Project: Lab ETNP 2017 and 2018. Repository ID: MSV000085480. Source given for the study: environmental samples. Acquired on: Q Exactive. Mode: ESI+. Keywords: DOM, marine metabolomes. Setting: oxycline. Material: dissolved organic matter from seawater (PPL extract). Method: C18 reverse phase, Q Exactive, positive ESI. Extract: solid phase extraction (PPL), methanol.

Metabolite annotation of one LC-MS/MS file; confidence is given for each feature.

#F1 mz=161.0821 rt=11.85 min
79.029 148 C4H3N2+ (C4H6N2 lost)
93.045 175 C5H5N2+ (C3H4N2 lost)
107.060 30
120.056 999 C6H6N3+ (C2H3N lost)
121.064 493 C6H7N3+•
134.071 100 C7H8N3+ (HCN lost)
138.066 238
161.082 747 precursor
Ion formula C8H9N4+; adduct and structure open. (p = 1.00)

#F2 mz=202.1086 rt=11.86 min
79.029 99 C4H3N2+
93.045 92 C5H5N2+
119.061 25
120.056 250 C6H6N3+ (C4H6N2 lost)
121.064 52
134.071 61 C7H8N3+ (C3H4N2 lost)
136.087 26
138.066 28
150.066 24
161.082 999 C8H9N4+ (C2H3N lost)
162.090 44
175.098 46 C9H11N4+ (HCN lost)
179.093 159
202.109 337 precursor
Ion formula C10H12N5+; adduct and structure open. (p = 0.99)

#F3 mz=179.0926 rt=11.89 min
81.045 37
83.060 23
95.060 248 C5H7N2+ (C3H4N2O lost)
96.056 60 C4H6N3+ (C4H5NO lost)
97.040 50 C4H5N2O+ (C4H6N2 lost)
97.076 40 C5H9N2+ (C3H2N2O lost)
110.071 48 C5H8N3+ (C3H3NO lost)
111.055 20
111.092 22
120.056 62 C6H6N3+ (C2H5NO lost)
121.076 21
122.071 29
124.087 22
136.087 51 C7H10N3+ (HNCO lost)
137.082 999 C6H9N4+ (C2H2O lost)
138.066 64 C6H8N3O+ (C2H3N lost)
138.103 71
161.082 50 C8H9N4+ (H2O lost)
162.103 40
179.093 243 precursor
Ion formula C8H11N4O+; adduct and structure open. (p = 0.96)

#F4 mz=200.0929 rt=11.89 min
77.014 25
81.045 25
105.045 23
109.040 298
113.035 31
118.040 658 C6H4N3+ (C4H6N2 lost)
120.056 35
122.071 31
132.055 117 C7H6N3+ (C3H4N2 lost)
133.064 148 C7H7N3+•
136.051 987
146.072 22
150.066 28
159.067 999 C8H7N4+ (C2H3N lost)
160.074 573 C8H8N4+•
173.083 83 C9H9N4+ (HCN lost)
177.077 91
200.093 599 precursor
Ion formula C10H10N5+; adduct and structure open. (p = 0.93)

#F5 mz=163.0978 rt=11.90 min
81.045 267 C4H5N2+ (C4H6N2 lost)
82.053 220
95.060 116 C5H7N2+ (C3H4N2 lost)
97.076 116 C5H9N2+ (C3H2N2 lost)
120.056 26
121.076 37
122.071 999 C6H8N3+ (C2H3N lost)
123.079 214 C6H9N3+•
136.087 434 C7H10N3+ (HCN lost)
140.082 142
163.098 864 precursor
Ion formula C8H11N4+; adduct and structure open. (p = 1.00)

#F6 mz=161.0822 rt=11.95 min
79.029 155 C4H3N2+ (C4H6N2 lost)
93.045 167 C5H5N2+ (C3H4N2 lost)
107.060 35
120.056 999 C6H6N3+ (C2H3N lost)
121.064 493 C6H7N3+•
134.071 96 C7H8N3+ (HCN lost)
138.066 239
161.082 727 precursor
Ion formula C8H9N4+; adduct and structure open. (p = 1.00)

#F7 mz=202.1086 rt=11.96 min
79.029 85 C4H3N2+
93.045 97 C5H5N2+
95.061 24
119.060 26
120.056 264 C6H6N3+ (C4H6N2 lost)
121.064 56
134.071 61 C7H8N3+ (C3H4N2 lost)
136.087 22
138.066 28
150.066 29
161.082 999 C8H9N4+ (C2H3N lost)
162.090 37
175.098 41 C9H11N4+ (HCN lost)
179.093 167
202.109 335 precursor
Ion formula C10H12N5+; adduct and structure open. (p = 0.99)

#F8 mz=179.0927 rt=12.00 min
81.045 34
83.061 23
95.060 236 C5H7N2+ (C3H4N2O lost)
96.056 50 C4H6N3+ (C4H5NO lost)
97.040 47 C4H5N2O+ (C4H6N2 lost)
97.076 42 C5H9N2+ (C3H2N2O lost)
110.071 50 C5H8N3+ (C3H3NO lost)
120.056 69 C6H6N3+ (C2H5NO lost)
121.076 22
122.071 27
124.087 28
136.087 57 C7H10N3+ (HNCO lost)
137.082 999 C6H9N4+ (C2H2O lost)
138.066 66 C6H8N3O+ (C2H3N lost)
138.102 73
161.082 44 C8H9N4+ (H2O lost)
162.103 50
179.093 243 precursor
Ion formula C8H11N4O+; adduct and structure open. (p = 1.00)

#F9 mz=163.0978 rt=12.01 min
79.029 22
81.045 305 C4H5N2+ (C4H6N2 lost)
82.053 249
95.060 110 C5H7N2+ (C3H4N2 lost)
97.076 118 C5H9N2+ (C3H2N2 lost)
120.056 21
121.076 39
122.071 999 C6H8N3+ (C2H3N lost)
123.079 207 C6H9N3+•
136.087 425 C7H10N3+ (HCN lost)
140.082 137
163.098 842 precursor
Ion formula C8H11N4+; adduct and structure open. (p = 1.00)

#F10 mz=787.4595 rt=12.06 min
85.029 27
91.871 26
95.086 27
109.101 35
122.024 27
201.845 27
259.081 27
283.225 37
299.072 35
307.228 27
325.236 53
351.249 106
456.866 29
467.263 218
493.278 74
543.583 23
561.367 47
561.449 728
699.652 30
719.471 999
Unknown.

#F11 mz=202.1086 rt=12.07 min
79.029 96 C4H3N2+
93.045 92 C5H5N2+
119.061 23
120.056 260 C6H6N3+ (C4H6N2 lost)
121.064 49
134.071 57 C7H8N3+ (C3H4N2 lost)
138.066 29
150.066 22
161.082 999 C8H9N4+ (C2H3N lost)
162.090 27
175.098 37
179.093 135
202.109 319 precursor
Ion formula C10H12N5+; adduct and structure open. (p = 0.99)

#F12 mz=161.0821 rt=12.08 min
79.029 150 C4H3N2+ (C4H6N2 lost)
93.045 185 C5H5N2+ (C3H4N2 lost)
107.060 36
119.061 20
120.056 999 C6H6N3+ (C2H3N lost)
121.064 488 C6H7N3+•
134.071 92 C7H8N3+ (HCN lost)
138.066 222
161.082 669 precursor
Ion formula C8H9N4+; adduct and structure open. (p = 1.00)
